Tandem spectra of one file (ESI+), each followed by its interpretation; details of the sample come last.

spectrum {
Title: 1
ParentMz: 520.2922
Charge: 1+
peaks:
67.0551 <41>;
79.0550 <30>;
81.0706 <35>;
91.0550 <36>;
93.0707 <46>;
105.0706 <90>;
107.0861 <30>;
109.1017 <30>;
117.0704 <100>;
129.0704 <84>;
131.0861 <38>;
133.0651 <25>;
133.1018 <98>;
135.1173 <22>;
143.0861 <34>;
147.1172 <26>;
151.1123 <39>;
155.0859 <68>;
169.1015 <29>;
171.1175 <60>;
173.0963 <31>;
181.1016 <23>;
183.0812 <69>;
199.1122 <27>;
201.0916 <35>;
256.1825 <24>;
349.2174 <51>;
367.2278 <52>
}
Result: Likely formula C28H38O8 ([M+NH4]+, ion C28H42NO8+). Retention 14.4 min.
Structure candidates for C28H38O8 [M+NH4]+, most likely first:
- 7-O-succinyl macrolactin A, CC1CCCC=CC=CC(O)CC(O)CC=CC=CC(OC(=O)CCC(=O)O)CC=CC=CC(=O)O1, p=41%
- not listed, p=59%

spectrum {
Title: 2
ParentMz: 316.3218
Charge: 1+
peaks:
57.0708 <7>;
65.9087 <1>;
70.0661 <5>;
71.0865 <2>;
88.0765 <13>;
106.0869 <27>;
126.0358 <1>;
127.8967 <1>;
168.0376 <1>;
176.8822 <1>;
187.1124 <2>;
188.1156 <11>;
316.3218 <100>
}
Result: Composition C19H42NO2+; not identified further. Retention 15.0 min.

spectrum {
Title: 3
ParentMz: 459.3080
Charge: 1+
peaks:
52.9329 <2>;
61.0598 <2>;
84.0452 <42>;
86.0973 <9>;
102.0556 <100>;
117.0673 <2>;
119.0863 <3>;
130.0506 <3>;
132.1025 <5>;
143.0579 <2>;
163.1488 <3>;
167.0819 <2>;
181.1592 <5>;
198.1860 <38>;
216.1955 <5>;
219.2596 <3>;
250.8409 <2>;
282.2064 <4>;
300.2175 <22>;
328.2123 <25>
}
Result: Likely formula C23H42N2O7 ([M+H]+, ion C23H43N2O7+). Retention 14.9 min.

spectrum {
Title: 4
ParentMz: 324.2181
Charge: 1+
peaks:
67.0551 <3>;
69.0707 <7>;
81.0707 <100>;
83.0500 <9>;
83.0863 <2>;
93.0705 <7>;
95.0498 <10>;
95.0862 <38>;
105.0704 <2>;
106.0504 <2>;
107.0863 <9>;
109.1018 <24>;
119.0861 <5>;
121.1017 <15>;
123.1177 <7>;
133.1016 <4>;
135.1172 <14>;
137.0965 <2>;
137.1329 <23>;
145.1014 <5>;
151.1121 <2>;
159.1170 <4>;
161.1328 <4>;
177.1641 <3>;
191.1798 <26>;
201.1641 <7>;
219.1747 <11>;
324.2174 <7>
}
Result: Composition C18H30NO4+; not identified further. Retention 14.7 min.

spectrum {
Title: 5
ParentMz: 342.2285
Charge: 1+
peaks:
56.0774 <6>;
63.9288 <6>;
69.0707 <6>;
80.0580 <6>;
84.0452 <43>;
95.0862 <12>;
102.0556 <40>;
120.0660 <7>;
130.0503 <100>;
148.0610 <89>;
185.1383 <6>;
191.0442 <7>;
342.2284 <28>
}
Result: Composition C18H32NO5+; not identified further. Class: Carboxylic acids and derivatives. Retention 14.3 min.

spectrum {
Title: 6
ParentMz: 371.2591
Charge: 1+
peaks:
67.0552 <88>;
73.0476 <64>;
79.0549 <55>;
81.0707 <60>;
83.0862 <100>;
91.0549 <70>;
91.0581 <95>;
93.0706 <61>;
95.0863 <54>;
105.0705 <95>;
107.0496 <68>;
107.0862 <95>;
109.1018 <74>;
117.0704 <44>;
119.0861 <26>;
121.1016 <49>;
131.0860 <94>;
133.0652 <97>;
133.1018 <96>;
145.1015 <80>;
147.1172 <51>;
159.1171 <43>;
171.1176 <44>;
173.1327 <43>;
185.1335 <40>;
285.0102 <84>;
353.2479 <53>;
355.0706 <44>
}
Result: Composition C24H35O3+; not identified further. Retention 14.9 min.

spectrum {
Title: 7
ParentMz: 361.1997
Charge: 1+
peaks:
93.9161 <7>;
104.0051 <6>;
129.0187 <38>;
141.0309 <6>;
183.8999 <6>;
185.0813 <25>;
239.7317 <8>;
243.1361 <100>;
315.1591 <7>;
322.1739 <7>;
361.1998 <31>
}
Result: Composition C19H30NaO5+; not identified further. Another ion of the same compound would help confirm this. Retention 15.1 min.

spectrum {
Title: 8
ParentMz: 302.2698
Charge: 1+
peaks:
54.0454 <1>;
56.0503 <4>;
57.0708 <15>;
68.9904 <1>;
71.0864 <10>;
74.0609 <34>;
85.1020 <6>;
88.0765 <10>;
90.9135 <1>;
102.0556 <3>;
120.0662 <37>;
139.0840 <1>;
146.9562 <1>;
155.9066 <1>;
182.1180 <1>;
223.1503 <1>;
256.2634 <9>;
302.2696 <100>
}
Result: Likely formula C17H35NO3 ([M+H]+, ion C17H36NO3+). Retention 14.6 min.

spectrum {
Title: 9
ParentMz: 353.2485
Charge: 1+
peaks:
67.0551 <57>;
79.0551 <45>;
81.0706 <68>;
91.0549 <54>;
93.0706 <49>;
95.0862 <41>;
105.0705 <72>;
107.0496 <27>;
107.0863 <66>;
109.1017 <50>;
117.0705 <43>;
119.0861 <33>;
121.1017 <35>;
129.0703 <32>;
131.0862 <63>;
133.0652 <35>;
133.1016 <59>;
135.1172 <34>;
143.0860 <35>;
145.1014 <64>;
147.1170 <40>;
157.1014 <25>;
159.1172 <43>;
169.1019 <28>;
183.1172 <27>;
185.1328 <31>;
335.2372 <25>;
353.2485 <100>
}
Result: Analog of Bufalin (CC12CCC(O)CC1CCC1C2CCC2(C)C(c3ccc(=O)oc3)CCC12O); mass difference -34.0055, -H2O2. (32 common, 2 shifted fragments) So [M+H]+ of C24H32O2. Most simply H2O2 fewer, position undetermined. The scaffold is a hypothesis. Retention 14.9 min.

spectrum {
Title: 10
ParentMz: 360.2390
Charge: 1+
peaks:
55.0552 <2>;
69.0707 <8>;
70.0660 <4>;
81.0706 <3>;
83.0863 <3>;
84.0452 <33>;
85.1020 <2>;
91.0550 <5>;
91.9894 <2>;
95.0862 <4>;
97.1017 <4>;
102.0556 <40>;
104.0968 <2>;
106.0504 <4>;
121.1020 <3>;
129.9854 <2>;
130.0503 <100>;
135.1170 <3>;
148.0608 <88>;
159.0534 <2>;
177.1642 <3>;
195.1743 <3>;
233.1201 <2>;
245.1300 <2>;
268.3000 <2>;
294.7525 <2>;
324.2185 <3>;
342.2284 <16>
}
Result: Likely formula C18H33NO6 ([M+H]+, ion C18H34NO6+). Retention 14.4 min.
Structure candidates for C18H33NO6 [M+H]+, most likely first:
- 3-hydroxytridecanoyl glutamic acid, CCCCCCCCCCC(O)CC(=O)NC(CCC(=O)O)C(=O)O (in silico), p=12%
- not listed, p=88%

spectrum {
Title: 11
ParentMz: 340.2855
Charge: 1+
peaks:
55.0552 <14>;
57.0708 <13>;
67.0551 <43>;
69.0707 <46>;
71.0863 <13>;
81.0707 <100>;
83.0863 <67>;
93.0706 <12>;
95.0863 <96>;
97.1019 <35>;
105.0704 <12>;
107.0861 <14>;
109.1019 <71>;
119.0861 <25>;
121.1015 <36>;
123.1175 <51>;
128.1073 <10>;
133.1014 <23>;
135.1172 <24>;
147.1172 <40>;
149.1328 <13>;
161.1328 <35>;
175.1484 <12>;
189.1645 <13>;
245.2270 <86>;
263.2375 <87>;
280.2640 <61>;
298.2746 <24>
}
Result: Composition C20H38NO3+; not identified further. Retention 14.9 min.

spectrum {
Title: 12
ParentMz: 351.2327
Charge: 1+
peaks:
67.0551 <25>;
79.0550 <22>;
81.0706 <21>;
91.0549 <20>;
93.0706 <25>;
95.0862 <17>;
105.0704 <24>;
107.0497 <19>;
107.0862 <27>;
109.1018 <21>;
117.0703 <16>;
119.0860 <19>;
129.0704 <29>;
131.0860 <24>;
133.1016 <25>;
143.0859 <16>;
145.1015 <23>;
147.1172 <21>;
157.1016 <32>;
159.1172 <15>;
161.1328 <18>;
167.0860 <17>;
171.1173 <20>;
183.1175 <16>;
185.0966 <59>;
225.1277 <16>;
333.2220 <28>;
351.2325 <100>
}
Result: Composition C24H31O2+; not identified further. Retention 14.9 min.

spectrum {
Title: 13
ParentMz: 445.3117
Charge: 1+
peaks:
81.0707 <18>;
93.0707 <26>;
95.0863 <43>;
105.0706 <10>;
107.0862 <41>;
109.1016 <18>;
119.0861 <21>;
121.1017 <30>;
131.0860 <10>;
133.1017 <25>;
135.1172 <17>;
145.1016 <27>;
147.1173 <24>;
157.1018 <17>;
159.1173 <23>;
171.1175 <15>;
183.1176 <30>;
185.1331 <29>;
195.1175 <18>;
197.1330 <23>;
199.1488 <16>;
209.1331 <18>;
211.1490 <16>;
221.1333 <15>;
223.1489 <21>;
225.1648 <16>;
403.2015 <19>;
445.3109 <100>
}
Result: Best ion formula, uncertain: C31H41O2+. Retention 15.1 min.

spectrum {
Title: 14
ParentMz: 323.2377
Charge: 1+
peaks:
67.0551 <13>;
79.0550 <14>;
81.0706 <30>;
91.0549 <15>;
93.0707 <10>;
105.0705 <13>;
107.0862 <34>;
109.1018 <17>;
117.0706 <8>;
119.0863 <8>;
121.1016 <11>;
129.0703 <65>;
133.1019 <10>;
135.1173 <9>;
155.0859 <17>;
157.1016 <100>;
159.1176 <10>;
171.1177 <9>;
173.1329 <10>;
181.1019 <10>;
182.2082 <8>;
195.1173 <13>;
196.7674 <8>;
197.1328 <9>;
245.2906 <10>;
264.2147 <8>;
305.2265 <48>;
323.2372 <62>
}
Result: Composition C23H31O+; not identified further. Retention 15.0 min.

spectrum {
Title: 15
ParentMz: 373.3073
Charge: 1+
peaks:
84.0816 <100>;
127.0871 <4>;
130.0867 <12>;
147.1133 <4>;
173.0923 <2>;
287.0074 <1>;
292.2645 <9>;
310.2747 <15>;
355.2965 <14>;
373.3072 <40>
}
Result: Likely formula C20H40N2O4 ([M+H]+, ion C20H41N2O4+). Retention 14.6 min.

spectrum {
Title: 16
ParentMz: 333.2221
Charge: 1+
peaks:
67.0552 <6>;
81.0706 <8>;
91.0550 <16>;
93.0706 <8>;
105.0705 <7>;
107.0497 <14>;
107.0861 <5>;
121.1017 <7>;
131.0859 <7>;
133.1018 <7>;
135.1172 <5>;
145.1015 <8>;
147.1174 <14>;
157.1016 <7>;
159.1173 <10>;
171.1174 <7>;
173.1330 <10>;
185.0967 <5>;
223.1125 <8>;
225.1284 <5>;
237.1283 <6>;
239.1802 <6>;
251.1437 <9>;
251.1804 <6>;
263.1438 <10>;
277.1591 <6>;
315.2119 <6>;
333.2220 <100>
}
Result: Composition C24H29O+; not identified further. Another ion of the same compound would help confirm this. Retention 14.9 min.

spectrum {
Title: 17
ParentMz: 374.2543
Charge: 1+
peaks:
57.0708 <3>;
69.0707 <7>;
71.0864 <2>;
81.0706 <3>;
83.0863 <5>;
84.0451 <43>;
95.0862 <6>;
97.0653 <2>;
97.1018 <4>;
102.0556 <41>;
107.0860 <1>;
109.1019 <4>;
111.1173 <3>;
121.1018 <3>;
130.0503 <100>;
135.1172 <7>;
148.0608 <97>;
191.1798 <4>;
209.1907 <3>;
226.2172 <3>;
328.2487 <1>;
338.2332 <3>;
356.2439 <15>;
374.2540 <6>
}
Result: Likely formula C19H35NO6 ([M+H]+, ion C19H36NO6+). Retention 15.0 min.
Structure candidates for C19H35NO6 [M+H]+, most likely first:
- 3-hydroxytetradecanoyl glutamic acid, CCCCCCCCCCCC(O)CC(=O)NC(CCC(=O)O)C(=O)O (in silico), p=12%
- not listed, p=88%

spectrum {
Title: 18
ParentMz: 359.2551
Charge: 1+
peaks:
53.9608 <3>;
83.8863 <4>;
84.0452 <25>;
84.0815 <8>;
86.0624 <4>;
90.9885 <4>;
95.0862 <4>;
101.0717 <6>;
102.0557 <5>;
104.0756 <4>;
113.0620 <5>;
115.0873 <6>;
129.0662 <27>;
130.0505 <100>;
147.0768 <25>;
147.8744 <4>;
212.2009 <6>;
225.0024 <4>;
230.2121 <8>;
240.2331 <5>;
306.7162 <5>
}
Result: Likely formula C18H34N2O5 ([M+H]+, ion C18H35N2O5+). Retention 14.3 min.

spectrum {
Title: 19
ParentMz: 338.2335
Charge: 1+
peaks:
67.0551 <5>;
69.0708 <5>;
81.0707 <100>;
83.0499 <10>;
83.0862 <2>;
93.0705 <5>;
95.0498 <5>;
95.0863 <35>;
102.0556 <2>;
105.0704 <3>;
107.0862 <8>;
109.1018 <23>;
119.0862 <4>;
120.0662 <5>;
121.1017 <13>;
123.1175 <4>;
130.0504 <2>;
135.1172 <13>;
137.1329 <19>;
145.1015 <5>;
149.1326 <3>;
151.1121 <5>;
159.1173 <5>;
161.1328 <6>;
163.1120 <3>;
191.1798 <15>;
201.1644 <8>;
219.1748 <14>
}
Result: Composition C19H32NO4+; not identified further. Retention 15.0 min.

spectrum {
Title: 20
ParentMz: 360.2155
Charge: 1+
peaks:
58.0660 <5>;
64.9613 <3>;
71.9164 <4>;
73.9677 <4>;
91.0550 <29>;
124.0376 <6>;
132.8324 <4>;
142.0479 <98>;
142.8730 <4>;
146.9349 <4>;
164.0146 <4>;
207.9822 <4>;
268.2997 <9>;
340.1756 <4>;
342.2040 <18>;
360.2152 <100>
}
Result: Likely formula C19H31NO4 ([M+Na]+, ion C19H31NNaO4+). Retention 15.0 min.

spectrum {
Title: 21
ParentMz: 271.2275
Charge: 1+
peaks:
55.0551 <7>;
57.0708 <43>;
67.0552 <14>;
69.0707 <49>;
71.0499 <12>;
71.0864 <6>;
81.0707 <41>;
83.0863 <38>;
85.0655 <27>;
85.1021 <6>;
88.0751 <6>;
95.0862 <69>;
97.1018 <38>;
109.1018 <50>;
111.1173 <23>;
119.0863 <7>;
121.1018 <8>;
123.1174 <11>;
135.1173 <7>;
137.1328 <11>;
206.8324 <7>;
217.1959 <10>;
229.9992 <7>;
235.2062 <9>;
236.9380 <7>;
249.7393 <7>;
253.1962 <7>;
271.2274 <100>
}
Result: Composition C16H31O3+; not identified further. Retention 15.1 min.
Structure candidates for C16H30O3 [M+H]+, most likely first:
- 9-Oxohexadecanoic acid, CCCCCCCC(=O)CCCCCCCC(=O)O, p=24%
- 10-keto palmitic acid, CCCCCCC(=O)CCCCCCCCC(=O)O, p=5%
- not listed, p=71%

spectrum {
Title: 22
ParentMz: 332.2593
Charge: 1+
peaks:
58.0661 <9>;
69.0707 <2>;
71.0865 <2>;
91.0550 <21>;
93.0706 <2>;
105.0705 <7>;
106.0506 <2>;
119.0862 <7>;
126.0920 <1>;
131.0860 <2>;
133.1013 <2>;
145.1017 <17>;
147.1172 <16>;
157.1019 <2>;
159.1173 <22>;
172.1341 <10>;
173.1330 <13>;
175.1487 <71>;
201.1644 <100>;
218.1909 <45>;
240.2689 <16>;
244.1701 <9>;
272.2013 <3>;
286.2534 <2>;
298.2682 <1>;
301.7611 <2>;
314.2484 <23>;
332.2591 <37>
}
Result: Composition C21H34NO2+; not identified further. Retention 14.2 min.

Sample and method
Organism or sample type: Bacillus amyloliquefaciens
Mass spectrometer: Q Exactive
Preparation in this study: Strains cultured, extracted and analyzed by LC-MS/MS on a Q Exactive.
Run details: strain: GZYCT-4
Data set: Tiny Earth JGI strains Batch 1
Keywords: Tiny Earth, JGI, Antibiotic Discovery
Accession: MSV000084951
